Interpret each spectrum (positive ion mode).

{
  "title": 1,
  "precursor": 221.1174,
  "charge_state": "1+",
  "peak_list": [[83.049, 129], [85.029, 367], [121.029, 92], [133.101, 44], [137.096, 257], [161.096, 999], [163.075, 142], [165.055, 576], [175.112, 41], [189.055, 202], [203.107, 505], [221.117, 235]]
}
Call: Ion formula C13H17O3+; adduct and structure open. Confidence 1.00. Retention 6.5 min.
Assigned peaks: m/z 221.117 C13H17O3+ (precursor); m/z 203.107 C13H15O2+ (loss of H2O); m/z 175.112 C12H15O+ (loss of CH2O2); m/z 165.055 C9H9O3+ (loss of C4H8); m/z 163.075 C10H11O2+ (loss of C3H6O); m/z 161.096 C11H13O+ (loss of C2H4O2); m/z 137.096 C9H13O+ (loss of C4H4O2); m/z 133.101 C10H13+ (loss of C3H4O3); m/z 121.029 C7H5O2+; m/z 85.029 C4H5O2+; m/z 83.049 C5H7O+

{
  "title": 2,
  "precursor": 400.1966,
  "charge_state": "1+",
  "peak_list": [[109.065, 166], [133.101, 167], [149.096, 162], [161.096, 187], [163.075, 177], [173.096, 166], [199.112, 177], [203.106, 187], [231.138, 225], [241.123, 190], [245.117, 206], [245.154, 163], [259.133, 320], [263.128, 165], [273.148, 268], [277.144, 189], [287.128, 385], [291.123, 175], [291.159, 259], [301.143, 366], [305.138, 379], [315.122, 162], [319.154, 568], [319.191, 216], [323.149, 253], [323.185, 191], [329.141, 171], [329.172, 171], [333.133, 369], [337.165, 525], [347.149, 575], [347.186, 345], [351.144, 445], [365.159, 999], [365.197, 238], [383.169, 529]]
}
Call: Likely formula C19H26O8 ([M+NH4]+, ion C19H30NO8+). Confidence 0.97. Retention 6.5 min.
Assigned peaks: m/z 383.169 C19H27O8+ (loss of NH3); m/z 365.159 C19H25O7+ (loss of H2O + NH3); m/z 351.144 C18H23O7+ (loss of CH7NO); m/z 347.149 C19H23O6+ (loss of 2 H2O + NH3); m/z 337.165 C18H25O6+ (loss of CH5NO2); m/z 333.133 C18H21O6+ (loss of CH9NO2); m/z 323.185 C18H27O5+ (loss of CH3NO3); m/z 323.149 C17H23O6+ (loss of C2H7NO2); m/z 319.154 C18H23O5+ (loss of CH7NO3); m/z 315.122 C18H19O5+ (loss of CH11NO3); m/z 305.138 C17H21O5+ (loss of C2H9NO3); m/z 301.143 C18H21O4+ (loss of CH9NO4); m/z 291.159 C17H23O4+; m/z 291.123 C16H19O5+; m/z 287.128 C17H19O4+; m/z 277.144 C16H21O4+; m/z 273.148 C17H21O3+; m/z 263.128 C15H19O4+; m/z 259.133 C16H19O3+; m/z 245.154 C16H21O2+; m/z 241.123 C16H17O2+; m/z 231.138 C15H19O2+; m/z 203.106 C13H15O2+; m/z 199.112 C14H15O+; m/z 173.096 C12H13O+; m/z 163.075 C10H11O2+; m/z 161.096 C11H13O+; m/z 149.096 C10H13O+; m/z 133.101 C10H13+; m/z 109.065 C7H9O+

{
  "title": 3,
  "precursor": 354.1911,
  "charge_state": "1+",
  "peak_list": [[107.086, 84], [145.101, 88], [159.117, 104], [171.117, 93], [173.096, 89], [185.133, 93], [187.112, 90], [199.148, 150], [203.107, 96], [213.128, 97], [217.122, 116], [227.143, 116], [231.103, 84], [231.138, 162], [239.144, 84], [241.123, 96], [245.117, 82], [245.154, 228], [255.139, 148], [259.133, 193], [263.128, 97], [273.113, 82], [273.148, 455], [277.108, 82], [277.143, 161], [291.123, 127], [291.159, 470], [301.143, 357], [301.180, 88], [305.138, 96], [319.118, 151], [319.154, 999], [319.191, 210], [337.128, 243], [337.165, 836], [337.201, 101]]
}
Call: Likely formula C18H24O6 ([M+NH4]+, ion C18H28NO6+). Confidence 0.99. Retention 6.5 min.
Assigned peaks: m/z 337.165 C18H25O6+ (loss of NH3); m/z 319.154 C18H23O5+ (loss of H2O + NH3); m/z 305.138 C17H21O5+ (loss of CH7NO); m/z 301.143 C18H21O4+ (loss of 2 H2O + NH3); m/z 291.159 C17H23O4+ (loss of CH5NO2); m/z 291.123 C16H19O5+ (loss of C2H9NO); m/z 277.143 C16H21O4+ (loss of C2H7NO2); m/z 277.108 C15H17O5+ (loss of C3H11NO); m/z 273.148 C17H21O3+ (loss of CH7NO3); m/z 273.113 C16H17O4+ (loss of C2H11NO2); m/z 263.128 C15H19O4+ (loss of C3H9NO2); m/z 259.133 C16H19O3+ (loss of C2H9NO3); m/z 255.139 C17H19O2+ (loss of CH9NO4); m/z 245.154 C16H21O2+; m/z 245.117 C15H17O3+; m/z 241.123 C16H17O2+; m/z 239.144 C17H19O+; m/z 231.138 C15H19O2+; m/z 227.143 C16H19O+; m/z 217.122 C14H17O2+; m/z 213.128 C15H17O+; m/z 203.107 C13H15O2+; m/z 199.148 C15H19+; m/z 187.112 C13H15O+; m/z 185.133 C14H17+; m/z 173.096 C12H13O+; m/z 171.117 C13H15+; m/z 159.117 C12H15+; m/z 145.101 C11H13+; m/z 107.086 C8H11+

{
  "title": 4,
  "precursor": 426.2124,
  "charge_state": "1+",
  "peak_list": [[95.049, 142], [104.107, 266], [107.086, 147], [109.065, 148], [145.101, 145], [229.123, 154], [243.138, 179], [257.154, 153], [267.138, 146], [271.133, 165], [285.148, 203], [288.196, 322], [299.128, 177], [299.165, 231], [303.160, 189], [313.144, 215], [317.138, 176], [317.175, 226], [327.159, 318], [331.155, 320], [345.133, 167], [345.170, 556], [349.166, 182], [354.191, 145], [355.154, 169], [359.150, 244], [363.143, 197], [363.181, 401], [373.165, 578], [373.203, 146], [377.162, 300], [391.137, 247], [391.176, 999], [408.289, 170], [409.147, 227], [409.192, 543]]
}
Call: Ion formula C21H32NO8+; adduct and structure open. Confidence 1.00. Retention 6.4 min.
Assigned peaks: m/z 391.176 C21H27O7+ (loss of H2O + NH3); m/z 373.165 C21H25O6+ (loss of 2 H2O + NH3); m/z 363.181 C20H27O6+ (loss of CH5NO2); m/z 363.143 C19H23O7+ (loss of C2H9NO); m/z 359.150 C20H23O6+ (loss of CH9NO2); m/z 355.154 C21H23O5+ (loss of H9NO3); m/z 354.191 C18H28NO6+ (loss of C3H4O2); m/z 345.170 C20H25O5+ (loss of CH7NO3); m/z 345.133 C19H21O6+ (loss of C2H11NO2); m/z 331.155 C19H23O5+ (loss of C2H9NO3); m/z 327.159 C20H23O4+ (loss of CH9NO4); m/z 317.175 C19H25O4+; m/z 317.138 C18H21O5+; m/z 313.144 C19H21O4+; m/z 303.160 C18H23O4+; m/z 299.165 C19H23O3+; m/z 299.128 C18H19O4+; m/z 288.196 C18H26NO2+; m/z 285.148 C18H21O3+; m/z 267.138 C18H19O2+; m/z 257.154 C17H21O2+; m/z 243.138 C16H19O2+; m/z 229.123 C15H17O2+; m/z 145.101 C11H13+; m/z 109.065 C7H9O+; m/z 107.086 C8H11+; m/z 95.049 C6H7O+

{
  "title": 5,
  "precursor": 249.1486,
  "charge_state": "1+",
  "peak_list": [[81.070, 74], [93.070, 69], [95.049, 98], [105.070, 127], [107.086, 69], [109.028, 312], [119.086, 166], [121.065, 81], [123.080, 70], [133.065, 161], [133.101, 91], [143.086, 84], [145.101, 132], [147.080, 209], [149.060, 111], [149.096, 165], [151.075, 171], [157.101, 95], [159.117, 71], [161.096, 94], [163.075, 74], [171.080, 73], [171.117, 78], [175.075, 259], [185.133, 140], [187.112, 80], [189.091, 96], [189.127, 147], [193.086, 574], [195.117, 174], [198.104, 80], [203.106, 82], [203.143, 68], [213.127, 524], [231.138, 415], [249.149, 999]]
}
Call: Likely formula C15H20O3 ([M+H]+, ion C15H21O3+). Confidence 0.88. Retention 6.5 min.
Assigned peaks: m/z 249.149 C15H21O3+ (precursor); m/z 231.138 C15H19O2+ (loss of H2O); m/z 213.127 C15H17O+ (loss of 2 H2O); m/z 203.143 C14H19O+ (loss of CH2O2); m/z 203.106 C13H15O2+ (loss of C2H6O); m/z 198.104 C14H14O+•; m/z 195.117 C15H15+ (loss of 3 H2O); m/z 193.086 C11H13O3+ (loss of C4H8); m/z 189.127 C13H17O+ (loss of C2H4O2); m/z 189.091 C12H13O2+ (loss of C3H8O); m/z 187.112 C13H15O+ (loss of C2H6O2); m/z 185.133 C14H17+ (loss of CH2O2 + H2O); m/z 175.075 C11H11O2+ (loss of C4H10O); m/z 171.117 C13H15+ (loss of C2H6O3); m/z 171.080 C12H11O+ (loss of C3H10O2); m/z 163.075 C10H11O2+ (loss of C5H10O); m/z 161.096 C11H13O+ (loss of C4H8O2); m/z 159.117 C12H15+ (loss of C3H6O3); m/z 157.101 C12H13+ (loss of C3H8O3); m/z 151.075 C9H11O2+ (loss of C6H10O); m/z 149.096 C10H13O+; m/z 149.060 C9H9O2+; m/z 147.080 C10H11O+; m/z 145.101 C11H13+; m/z 143.086 C11H11+; m/z 133.101 C10H13+; m/z 133.065 C9H9O+; m/z 123.080 C8H11O+; m/z 121.065 C8H9O+; m/z 119.086 C9H11+; m/z 109.028 C6H5O2+; m/z 107.086 C8H11+; m/z 105.070 C8H9+; m/z 95.049 C6H7O+; m/z 93.070 C7H9+; m/z 81.070 C6H9+

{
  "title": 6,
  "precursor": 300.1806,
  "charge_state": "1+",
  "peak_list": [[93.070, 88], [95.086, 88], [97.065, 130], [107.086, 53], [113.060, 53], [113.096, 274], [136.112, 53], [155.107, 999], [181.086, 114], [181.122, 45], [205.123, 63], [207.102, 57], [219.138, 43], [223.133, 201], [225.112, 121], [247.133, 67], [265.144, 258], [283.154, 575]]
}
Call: Likely formula C15H22O5 ([M+NH4]+, ion C15H26NO5+). Confidence 0.99. Retention 6.5 min.
Assigned peaks: m/z 283.154 C15H23O5+ (loss of NH3); m/z 265.144 C15H21O4+ (loss of H2O + NH3); m/z 247.133 C15H19O3+ (loss of 2 H2O + NH3); m/z 225.112 C12H17O4+ (loss of C3H9NO); m/z 223.133 C13H19O3+ (loss of C2H7NO2); m/z 219.138 C14H19O2+ (loss of CH7NO3); m/z 207.102 C12H15O3+ (loss of C3H11NO2); m/z 205.123 C13H17O2+ (loss of C2H9NO3); m/z 181.122 C11H17O2+; m/z 181.086 C10H13O3+; m/z 155.107 C9H15O2+; m/z 113.096 C7H13O+; m/z 113.060 C6H9O2+; m/z 107.086 C8H11+; m/z 97.065 C6H9O+; m/z 95.086 C7H11+; m/z 93.070 C7H9+

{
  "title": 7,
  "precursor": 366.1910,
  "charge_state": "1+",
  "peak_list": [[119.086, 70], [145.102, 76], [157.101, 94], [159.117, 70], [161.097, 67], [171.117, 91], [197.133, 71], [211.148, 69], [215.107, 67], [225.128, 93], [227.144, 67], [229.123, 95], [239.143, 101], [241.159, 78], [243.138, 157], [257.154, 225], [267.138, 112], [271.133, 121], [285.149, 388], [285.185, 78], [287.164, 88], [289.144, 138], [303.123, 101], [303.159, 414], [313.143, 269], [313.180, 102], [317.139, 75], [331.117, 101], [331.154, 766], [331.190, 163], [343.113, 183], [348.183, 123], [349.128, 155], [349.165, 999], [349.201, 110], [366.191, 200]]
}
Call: Ion formula C19H28NO6+; adduct and structure open. Confidence 1.00. Retention 6.5 min.
Assigned peaks: m/z 366.191 C19H28NO6+ (precursor); m/z 349.165 C19H25O6+ (loss of NH3); m/z 331.154 C19H23O5+ (loss of H2O + NH3); m/z 317.139 C18H21O5+ (loss of CH7NO); m/z 313.143 C19H21O4+ (loss of 2 H2O + NH3); m/z 303.159 C18H23O4+ (loss of CH5NO2); m/z 303.123 C17H19O5+ (loss of C2H9NO); m/z 289.144 C17H21O4+ (loss of C2H7NO2); m/z 287.164 C18H23O3+ (loss of CH5NO3); m/z 285.149 C18H21O3+ (loss of CH7NO3); m/z 271.133 C17H19O3+ (loss of C2H9NO3); m/z 267.138 C18H19O2+ (loss of CH9NO4); m/z 257.154 C17H21O2+; m/z 243.138 C16H19O2+; m/z 241.159 C17H21O+; m/z 239.143 C17H19O+; m/z 229.123 C15H17O2+; m/z 225.128 C16H17O+; m/z 215.107 C14H15O2+; m/z 211.148 C16H19+; m/z 197.133 C15H17+; m/z 171.117 C13H15+; m/z 161.097 C11H13O+; m/z 159.117 C12H15+; m/z 157.101 C12H13+; m/z 145.102 C11H13+; m/z 119.086 C9H11+

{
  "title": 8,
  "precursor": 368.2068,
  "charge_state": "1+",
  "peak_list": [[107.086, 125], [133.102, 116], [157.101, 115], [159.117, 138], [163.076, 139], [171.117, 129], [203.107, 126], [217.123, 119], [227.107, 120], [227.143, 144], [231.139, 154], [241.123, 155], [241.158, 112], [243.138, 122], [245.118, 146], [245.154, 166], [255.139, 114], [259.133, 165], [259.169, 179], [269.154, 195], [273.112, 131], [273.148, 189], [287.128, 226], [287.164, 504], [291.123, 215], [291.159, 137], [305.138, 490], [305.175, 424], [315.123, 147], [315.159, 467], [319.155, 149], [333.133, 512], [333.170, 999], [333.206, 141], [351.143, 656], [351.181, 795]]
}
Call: Likely formula C19H26O6 ([M+NH4]+, ion C19H30NO6+). Confidence 0.99. Retention 6.5 min.
Assigned peaks: m/z 351.181 C19H27O6+ (loss of NH3); m/z 333.170 C19H25O5+ (loss of H2O + NH3); m/z 319.155 C18H23O5+ (loss of CH7NO); m/z 315.159 C19H23O4+ (loss of 2 H2O + NH3); m/z 305.175 C18H25O4+ (loss of CH5NO2); m/z 305.138 C17H21O5+ (loss of C2H9NO); m/z 291.159 C17H23O4+ (loss of C2H7NO2); m/z 291.123 C16H19O5+ (loss of C3H11NO); m/z 287.164 C18H23O3+ (loss of CH7NO3); m/z 287.128 C17H19O4+ (loss of C2H11NO2); m/z 273.148 C17H21O3+ (loss of C2H9NO3); m/z 273.112 C16H17O4+ (loss of C3H13NO2); m/z 269.154 C18H21O2+ (loss of CH9NO4); m/z 259.169 C17H23O2+; m/z 259.133 C16H19O3+; m/z 245.154 C16H21O2+; m/z 243.138 C16H19O2+; m/z 241.158 C17H21O+; m/z 241.123 C16H17O2+; m/z 231.139 C15H19O2+; m/z 227.143 C16H19O+; m/z 217.123 C14H17O2+; m/z 203.107 C13H15O2+; m/z 171.117 C13H15+; m/z 163.076 C10H11O2+; m/z 159.117 C12H15+; m/z 157.101 C12H13+; m/z 133.102 C10H13+; m/z 107.086 C8H11+

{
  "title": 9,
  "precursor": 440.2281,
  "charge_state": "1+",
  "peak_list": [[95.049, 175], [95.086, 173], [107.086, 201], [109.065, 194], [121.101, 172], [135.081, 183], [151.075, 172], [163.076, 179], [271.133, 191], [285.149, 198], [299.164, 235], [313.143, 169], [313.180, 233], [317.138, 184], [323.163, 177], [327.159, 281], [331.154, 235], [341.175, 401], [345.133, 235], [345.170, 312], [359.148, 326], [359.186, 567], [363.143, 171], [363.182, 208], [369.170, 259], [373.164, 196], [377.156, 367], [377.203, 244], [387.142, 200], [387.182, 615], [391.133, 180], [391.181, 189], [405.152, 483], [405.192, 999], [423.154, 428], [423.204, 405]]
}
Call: Likely formula C22H30O8 ([M+NH4]+, ion C22H34NO8+). Confidence 0.96. Retention 6.6 min.
Assigned peaks: m/z 405.192 C22H29O7+ (loss of H2O + NH3); m/z 387.182 C22H27O6+ (loss of 2 H2O + NH3); m/z 373.164 C21H25O6+ (loss of CH9NO2); m/z 369.170 C22H25O5+ (loss of H9NO3); m/z 359.186 C21H27O5+ (loss of CH7NO3); m/z 359.148 C20H23O6+ (loss of C2H11NO2); m/z 345.170 C20H25O5+ (loss of C2H9NO3); m/z 345.133 C19H21O6+ (loss of C3H13NO2); m/z 341.175 C21H25O4+ (loss of CH9NO4); m/z 331.154 C19H23O5+; m/z 327.159 C20H23O4+; m/z 313.180 C20H25O3+; m/z 313.143 C19H21O4+; m/z 299.164 C19H23O3+; m/z 163.076 C10H11O2+; m/z 151.075 C9H11O2+; m/z 135.081 C9H11O+; m/z 121.101 C9H13+; m/z 109.065 C7H9O+; m/z 107.086 C8H11+; m/z 95.086 C7H11+; m/z 95.049 C6H7O+

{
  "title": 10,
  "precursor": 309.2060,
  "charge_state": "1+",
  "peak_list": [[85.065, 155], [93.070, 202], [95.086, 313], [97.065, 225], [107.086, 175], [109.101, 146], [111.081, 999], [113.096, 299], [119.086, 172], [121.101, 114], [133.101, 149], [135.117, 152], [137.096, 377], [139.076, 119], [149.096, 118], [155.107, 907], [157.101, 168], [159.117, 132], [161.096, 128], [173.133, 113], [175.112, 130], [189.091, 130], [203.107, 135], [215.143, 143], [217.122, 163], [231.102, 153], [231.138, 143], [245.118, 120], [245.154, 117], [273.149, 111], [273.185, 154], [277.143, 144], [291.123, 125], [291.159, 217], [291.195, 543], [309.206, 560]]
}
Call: Ion formula C18H29O4+; adduct and structure open. Confidence 0.99. Retention 6.5 min.
Assigned peaks: m/z 309.206 C18H29O4+ (precursor); m/z 291.195 C18H27O3+ (loss of H2O); m/z 273.185 C18H25O2+ (loss of 2 H2O); m/z 245.154 C16H21O2+ (loss of C2H8O2); m/z 231.138 C15H19O2+ (loss of C3H10O2); m/z 215.143 C15H19O+ (loss of C3H10O3); m/z 175.112 C12H15O+; m/z 173.133 C13H17+; m/z 161.096 C11H13O+; m/z 159.117 C12H15+; m/z 157.101 C12H13+; m/z 155.107 C9H15O2+; m/z 149.096 C10H13O+; m/z 139.076 C8H11O2+; m/z 137.096 C9H13O+; m/z 135.117 C10H15+; m/z 133.101 C10H13+; m/z 121.101 C9H13+; m/z 119.086 C9H11+; m/z 113.096 C7H13O+; m/z 111.081 C7H11O+; m/z 109.101 C8H13+; m/z 107.086 C8H11+; m/z 97.065 C6H9O+; m/z 95.086 C7H11+; m/z 93.070 C7H9+; m/z 85.065 C5H9O+

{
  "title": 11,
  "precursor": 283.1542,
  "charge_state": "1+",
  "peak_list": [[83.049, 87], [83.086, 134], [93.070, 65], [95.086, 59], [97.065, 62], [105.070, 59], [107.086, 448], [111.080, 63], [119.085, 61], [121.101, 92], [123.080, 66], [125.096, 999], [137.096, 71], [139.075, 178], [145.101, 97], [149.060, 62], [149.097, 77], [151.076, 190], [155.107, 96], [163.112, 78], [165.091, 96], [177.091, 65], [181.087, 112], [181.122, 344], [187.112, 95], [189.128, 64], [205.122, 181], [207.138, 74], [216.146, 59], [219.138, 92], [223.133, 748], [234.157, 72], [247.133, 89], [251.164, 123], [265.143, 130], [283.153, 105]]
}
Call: Ion formula C15H23O5+; adduct and structure open. Confidence 1.00. Retention 6.5 min.
Assigned peaks: m/z 283.153 C15H23O5+ (precursor); m/z 265.143 C15H21O4+ (loss of H2O); m/z 247.133 C15H19O3+ (loss of 2 H2O); m/z 223.133 C13H19O3+ (loss of C2H4O2); m/z 219.138 C14H19O2+ (loss of CH2O2 + H2O); m/z 207.138 C13H19O2+ (loss of C2H4O3); m/z 205.122 C13H17O2+ (loss of C2H6O3); m/z 189.128 C13H17O+ (loss of C2H6O4); m/z 187.112 C13H15O+ (loss of C2H8O4); m/z 181.122 C11H17O2+; m/z 181.087 C10H13O3+; m/z 177.091 C11H13O2+; m/z 165.091 C10H13O2+; m/z 163.112 C11H15O+; m/z 155.107 C9H15O2+; m/z 151.076 C9H11O2+; m/z 149.097 C10H13O+; m/z 149.060 C9H9O2+; m/z 145.101 C11H13+; m/z 139.075 C8H11O2+; m/z 137.096 C9H13O+; m/z 125.096 C8H13O+; m/z 123.080 C8H11O+; m/z 121.101 C9H13+; m/z 119.085 C9H11+; m/z 111.080 C7H11O+; m/z 107.086 C8H11+; m/z 105.070 C8H9+; m/z 97.065 C6H9O+; m/z 95.086 C7H11+; m/z 93.070 C7H9+; m/z 83.086 C6H11+; m/z 83.049 C5H7O+

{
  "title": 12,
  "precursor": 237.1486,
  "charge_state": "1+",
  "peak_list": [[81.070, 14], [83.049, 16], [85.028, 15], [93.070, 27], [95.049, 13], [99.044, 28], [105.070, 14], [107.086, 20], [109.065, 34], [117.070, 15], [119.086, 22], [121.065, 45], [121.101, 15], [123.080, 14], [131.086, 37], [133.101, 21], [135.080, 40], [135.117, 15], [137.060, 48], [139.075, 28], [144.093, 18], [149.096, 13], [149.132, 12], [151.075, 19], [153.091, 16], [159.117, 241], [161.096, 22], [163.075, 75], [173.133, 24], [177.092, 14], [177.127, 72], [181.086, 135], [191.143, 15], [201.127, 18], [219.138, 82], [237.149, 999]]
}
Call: Likely formula C14H20O3 ([M+H]+, ion C14H21O3+). Confidence 0.90. Retention 6.5 min.
Assigned peaks: m/z 237.149 C14H21O3+ (precursor); m/z 219.138 C14H19O2+ (loss of H2O); m/z 201.127 C14H17O+ (loss of 2 H2O); m/z 191.143 C13H19O+ (loss of CH2O2); m/z 181.086 C10H13O3+ (loss of C4H8); m/z 177.127 C12H17O+ (loss of C2H4O2); m/z 177.092 C11H13O2+ (loss of C3H8O); m/z 173.133 C13H17+ (loss of CH2O2 + H2O); m/z 163.075 C10H11O2+ (loss of C4H10O); m/z 161.096 C11H13O+ (loss of C3H8O2); m/z 159.117 C12H15+ (loss of C2H6O3); m/z 153.091 C9H13O2+ (loss of C5H8O); m/z 151.075 C9H11O2+ (loss of C5H10O); m/z 149.132 C11H17+ (loss of C3H4O3); m/z 149.096 C10H13O+ (loss of C4H8O2); m/z 139.075 C8H11O2+ (loss of C6H10O); m/z 137.060 C8H9O2+; m/z 135.117 C10H15+; m/z 135.080 C9H11O+; m/z 133.101 C10H13+; m/z 131.086 C10H11+; m/z 123.080 C8H11O+; m/z 121.101 C9H13+; m/z 121.065 C8H9O+; m/z 119.086 C9H11+; m/z 117.070 C9H9+; m/z 109.065 C7H9O+; m/z 107.086 C8H11+; m/z 105.070 C8H9+; m/z 99.044 C5H7O2+; m/z 95.049 C6H7O+; m/z 93.070 C7H9+; m/z 85.028 C4H5O2+; m/z 83.049 C5H7O+; m/z 81.070 C6H9+

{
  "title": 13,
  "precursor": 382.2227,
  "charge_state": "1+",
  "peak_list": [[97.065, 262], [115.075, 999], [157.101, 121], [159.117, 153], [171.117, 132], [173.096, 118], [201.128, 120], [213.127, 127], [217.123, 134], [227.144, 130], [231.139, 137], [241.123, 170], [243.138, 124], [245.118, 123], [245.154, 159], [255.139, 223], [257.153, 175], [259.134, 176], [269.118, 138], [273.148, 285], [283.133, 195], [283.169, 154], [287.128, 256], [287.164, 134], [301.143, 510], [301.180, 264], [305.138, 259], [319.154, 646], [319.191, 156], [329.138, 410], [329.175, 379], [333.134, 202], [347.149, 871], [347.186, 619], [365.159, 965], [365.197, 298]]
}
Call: Likely formula C20H28O6 ([M+NH4]+, ion C20H32NO6+). Confidence 0.98. Retention 6.4 min.
Assigned peaks: m/z 347.186 C20H27O5+ (loss of H2O + NH3); m/z 329.175 C20H25O4+ (loss of 2 H2O + NH3); m/z 319.191 C19H27O4+ (loss of CH5NO2); m/z 319.154 C18H23O5+ (loss of C2H9NO); m/z 305.138 C17H21O5+ (loss of C3H11NO); m/z 301.180 C19H25O3+ (loss of CH7NO3); m/z 301.143 C18H21O4+ (loss of C2H11NO2); m/z 287.164 C18H23O3+ (loss of C2H9NO3); m/z 287.128 C17H19O4+ (loss of C3H13NO2); m/z 283.169 C19H23O2+ (loss of CH9NO4); m/z 283.133 C18H19O3+ (loss of C2H13NO3); m/z 273.148 C17H21O3+; m/z 269.118 C17H17O3+; m/z 257.153 C17H21O2+; m/z 255.139 C17H19O2+; m/z 245.154 C16H21O2+; m/z 231.139 C15H19O2+; m/z 217.123 C14H17O2+; m/z 201.128 C14H17O+; m/z 173.096 C12H13O+; m/z 171.117 C13H15+; m/z 159.117 C12H15+; m/z 157.101 C12H13+; m/z 115.075 C6H11O2+; m/z 97.065 C6H9O+

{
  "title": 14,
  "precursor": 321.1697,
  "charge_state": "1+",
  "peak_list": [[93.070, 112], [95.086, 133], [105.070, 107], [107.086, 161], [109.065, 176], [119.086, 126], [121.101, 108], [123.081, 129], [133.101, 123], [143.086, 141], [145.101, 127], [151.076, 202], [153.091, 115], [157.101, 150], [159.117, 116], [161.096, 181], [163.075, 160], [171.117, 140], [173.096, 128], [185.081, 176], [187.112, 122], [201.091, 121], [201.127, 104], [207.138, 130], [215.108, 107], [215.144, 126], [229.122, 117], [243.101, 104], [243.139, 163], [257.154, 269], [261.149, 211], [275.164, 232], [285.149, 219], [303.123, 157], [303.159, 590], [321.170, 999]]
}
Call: Ion formula C18H25O5+; adduct and structure open. Confidence 1.00. Retention 6.6 min.
Assigned peaks: m/z 321.170 C18H25O5+ (precursor); m/z 303.159 C18H23O4+ (loss of H2O); m/z 285.149 C18H21O3+ (loss of 2 H2O); m/z 275.164 C17H23O3+ (loss of CH2O2); m/z 261.149 C16H21O3+ (loss of C2H4O2); m/z 257.154 C17H21O2+ (loss of CH2O2 + H2O); m/z 243.139 C16H19O2+ (loss of C2H6O3); m/z 243.101 C15H15O3+ (loss of C3H10O2); m/z 229.122 C15H17O2+ (loss of C3H8O3); m/z 215.144 C15H19O+; m/z 207.138 C13H19O2+; m/z 201.127 C14H17O+; m/z 201.091 C13H13O2+; m/z 187.112 C13H15O+; m/z 185.081 C9H13O4+; m/z 173.096 C12H13O+; m/z 171.117 C13H15+; m/z 163.075 C10H11O2+; m/z 161.096 C11H13O+; m/z 159.117 C12H15+; m/z 157.101 C12H13+; m/z 153.091 C9H13O2+; m/z 151.076 C9H11O2+; m/z 145.101 C11H13+; m/z 143.086 C11H11+; m/z 133.101 C10H13+; m/z 123.081 C8H11O+; m/z 121.101 C9H13+; m/z 119.086 C9H11+; m/z 109.065 C7H9O+; m/z 107.086 C8H11+; m/z 105.070 C8H9+; m/z 95.086 C7H11+; m/z 93.070 C7H9+

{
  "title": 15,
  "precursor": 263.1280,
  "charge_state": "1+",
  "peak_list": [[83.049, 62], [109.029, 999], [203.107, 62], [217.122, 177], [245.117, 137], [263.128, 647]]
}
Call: Ion formula C15H19O4+; adduct and structure open. Confidence 1.00. Retention 6.6 min.
Assigned peaks: m/z 263.128 C15H19O4+ (precursor); m/z 245.117 C15H17O3+ (loss of H2O); m/z 217.122 C14H17O2+ (loss of CH2O2); m/z 203.107 C13H15O2+ (loss of C2H4O2); m/z 109.029 C6H5O2+; m/z 83.049 C5H7O+

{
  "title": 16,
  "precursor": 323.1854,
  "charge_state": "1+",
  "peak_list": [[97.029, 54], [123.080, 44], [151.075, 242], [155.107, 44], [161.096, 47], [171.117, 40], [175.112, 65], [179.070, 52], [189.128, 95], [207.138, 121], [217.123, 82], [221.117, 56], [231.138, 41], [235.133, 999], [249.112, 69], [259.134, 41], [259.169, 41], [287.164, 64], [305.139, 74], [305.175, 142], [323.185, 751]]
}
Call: Ion formula C18H27O5+; adduct and structure open. Confidence 1.00. Retention 6.5 min.
Assigned peaks: m/z 323.185 C18H27O5+ (precursor); m/z 305.175 C18H25O4+ (loss of H2O); m/z 287.164 C18H23O3+ (loss of 2 H2O); m/z 259.169 C17H23O2+ (loss of CH2O2 + H2O); m/z 259.134 C16H19O3+ (loss of C2H8O2); m/z 249.112 C14H17O4+ (loss of C4H10O); m/z 235.133 C14H19O3+ (loss of C4H8O2); m/z 231.138 C15H19O2+ (loss of C3H8O3); m/z 221.117 C13H17O3+; m/z 217.123 C14H17O2+; m/z 207.138 C13H19O2+; m/z 189.128 C13H17O+; m/z 179.070 C10H11O3+; m/z 175.112 C12H15O+; m/z 171.117 C13H15+; m/z 161.096 C11H13O+; m/z 155.107 C9H15O2+; m/z 151.075 C9H11O2+; m/z 123.080 C8H11O+; m/z 97.029 C5H5O2+

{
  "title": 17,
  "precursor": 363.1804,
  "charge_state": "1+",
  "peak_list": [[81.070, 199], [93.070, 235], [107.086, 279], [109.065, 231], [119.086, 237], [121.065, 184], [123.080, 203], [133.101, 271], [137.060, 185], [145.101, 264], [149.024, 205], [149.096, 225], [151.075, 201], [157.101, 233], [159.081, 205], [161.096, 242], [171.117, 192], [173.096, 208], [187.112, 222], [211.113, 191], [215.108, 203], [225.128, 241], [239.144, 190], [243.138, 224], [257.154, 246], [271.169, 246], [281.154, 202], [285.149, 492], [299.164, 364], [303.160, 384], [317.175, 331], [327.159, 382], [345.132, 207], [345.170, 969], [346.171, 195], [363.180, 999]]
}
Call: Ion formula C20H27O6+; adduct and structure open. Confidence 1.00. Retention 6.6 min.
Assigned peaks: m/z 363.180 C20H27O6+ (precursor); m/z 345.170 C20H25O5+ (loss of H2O); m/z 327.159 C20H23O4+ (loss of 2 H2O); m/z 317.175 C19H25O4+ (loss of CH2O2); m/z 303.160 C18H23O4+ (loss of C2H4O2); m/z 299.164 C19H23O3+ (loss of CH2O2 + H2O); m/z 285.149 C18H21O3+ (loss of C2H6O3); m/z 281.154 C19H21O2+ (loss of CH6O4); m/z 271.169 C18H23O2+ (loss of C2H4O4); m/z 257.154 C17H21O2+; m/z 243.138 C16H19O2+; m/z 225.128 C16H17O+; m/z 215.108 C14H15O2+; m/z 211.113 C15H15O+; m/z 187.112 C13H15O+; m/z 173.096 C12H13O+; m/z 171.117 C13H15+; m/z 161.096 C11H13O+; m/z 159.081 C11H11O+; m/z 157.101 C12H13+; m/z 151.075 C9H11O2+; m/z 149.096 C10H13O+; m/z 149.024 C8H5O3+; m/z 145.101 C11H13+; m/z 137.060 C8H9O2+; m/z 133.101 C10H13+; m/z 123.080 C8H11O+; m/z 121.065 C8H9O+; m/z 119.086 C9H11+; m/z 109.065 C7H9O+; m/z 107.086 C8H11+; m/z 93.070 C7H9+; m/z 81.070 C6H9+

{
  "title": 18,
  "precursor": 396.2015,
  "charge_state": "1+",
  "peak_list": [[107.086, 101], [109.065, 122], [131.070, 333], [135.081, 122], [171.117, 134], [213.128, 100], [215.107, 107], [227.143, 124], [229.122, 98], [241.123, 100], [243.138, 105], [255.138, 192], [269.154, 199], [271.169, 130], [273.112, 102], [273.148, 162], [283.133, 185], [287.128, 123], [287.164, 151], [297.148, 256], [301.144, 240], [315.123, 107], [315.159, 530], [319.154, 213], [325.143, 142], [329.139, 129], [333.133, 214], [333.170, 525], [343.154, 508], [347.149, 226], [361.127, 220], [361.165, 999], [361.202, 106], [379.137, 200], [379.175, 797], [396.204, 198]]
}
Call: Likely formula C20H26O7 ([M+NH4]+, ion C20H30NO7+). Confidence 0.98. Retention 6.5 min.
Assigned peaks: m/z 396.204 C20H30NO7+ (precursor); m/z 379.175 C20H27O7+ (loss of NH3); m/z 361.165 C20H25O6+ (loss of H2O + NH3); m/z 347.149 C19H23O6+ (loss of CH7NO); m/z 343.154 C20H23O5+ (loss of 2 H2O + NH3); m/z 333.170 C19H25O5+ (loss of CH5NO2); m/z 333.133 C18H21O6+ (loss of C2H9NO); m/z 329.139 C19H21O5+ (loss of CH9NO2); m/z 325.143 C20H21O4+ (loss of H9NO3); m/z 319.154 C18H23O5+ (loss of C2H7NO2); m/z 315.159 C19H23O4+ (loss of CH7NO3); m/z 315.123 C18H19O5+ (loss of C2H11NO2); m/z 301.144 C18H21O4+ (loss of C2H9NO3); m/z 297.148 C19H21O3+ (loss of CH9NO4); m/z 287.164 C18H23O3+; m/z 287.128 C17H19O4+; m/z 283.133 C18H19O3+; m/z 273.148 C17H21O3+; m/z 271.169 C18H23O2+; m/z 269.154 C18H21O2+; m/z 255.138 C17H19O2+; m/z 243.138 C16H19O2+; m/z 229.122 C15H17O2+; m/z 227.143 C16H19O+; m/z 215.107 C14H15O2+; m/z 213.128 C15H17O+; m/z 171.117 C13H15+; m/z 135.081 C9H11O+; m/z 131.070 C6H11O3+; m/z 109.065 C7H9O+; m/z 107.086 C8H11+

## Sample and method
Source given for the study: Ocean Environmental Samples
MS platform: Q Exactive
Run details: method: Q Exactive
Study: 220420 EcoHABMBARI0421 EnvMetabOrbi
Tags: Ocean
Repository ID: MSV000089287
